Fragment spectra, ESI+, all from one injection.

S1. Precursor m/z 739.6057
184.073 13 C9H12O4+•
185.077 2
265.265 2
306.280 5
381.298 100
382.300 31
383.303 4
384.290 1
385.239 3
551.495 2
552.498 2
599.502 2
600.497 2
601.523 2
Interpretation: Ion formula C42H84NaO8+; adduct and structure open. (p = 0.96). It comes off at 9.2 min.

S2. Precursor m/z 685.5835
240.232 100 C15H30NO+
241.235 18
242.236 1
343.295 38 C19H39N2O3+
344.299 4
345.301 1
365.278 7 C21H37N2O3+
366.282 1
Interpretation: Ion formula C38H77N4O6+; adduct and structure open. (p = 0.97). It comes off at 5.4 min.
Chance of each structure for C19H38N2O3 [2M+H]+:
- Lauramidopropyl betaine, CCCCCCCCCCCC(=O)NCCC[N+](C)(C)CC(=O)[O-]: 0.30
- not listed: 0.70

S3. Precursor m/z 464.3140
82.065 9 C5H8N+
84.079 14
153.168 12
155.009 21 C3H8O5P+
185.134 9
226.948 11
292.300 100 C20H38N+
293.250 12
293.303 18
294.315 16 C20H40N+
310.309 50 C20H40NO+
311.317 14
327.287 30
464.317 15 C23H47NO6P+ precursor
Interpretation: Ion formula C23H47NO6P+; adduct and structure open. Likely class: Glycerophospholipids. (p = 0.97). It comes off at 7.0 min.

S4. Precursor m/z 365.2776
83.086 7 C6H11+
109.097 13
112.869 8
126.053 7 C4H9NNaO2+
141.088 7 C6H14NaO2+
183.173 18
218.861 6
240.230 100 C15H30NO+
241.236 28
262.213 49 C15H29NNaO+
263.215 7
307.271 87 C17H36N2NaO+ loss of C2H2O2
308.275 21
365.277 17 C19H38N2NaO3+ precursor
Interpretation: Lauramidopropyl betaine, CCCCCCCCCCCC(=O)NCCC[N+](C)(C)CC(=O)[O-] or a close isomer (C19H38N2O3, [M+Na]+). Likely class: Carboxylic acids and derivatives. (p = 0.92). It comes off at 5.4 min.
Chance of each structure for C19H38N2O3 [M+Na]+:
- Lauramidopropyl betaine, CCCCCCCCCCCC(=O)NCCC[N+](C)(C)CC(=O)[O-]: 0.92
- not listed: 0.08

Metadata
Source: Homo sapiens
Mass spectrometer: maXis
This injection: method: maXis; time: day -80; material: sputum; clinical group: non-cystic fibrosis
Dataset: Rapid Response non-CF1
Keywords: sputum
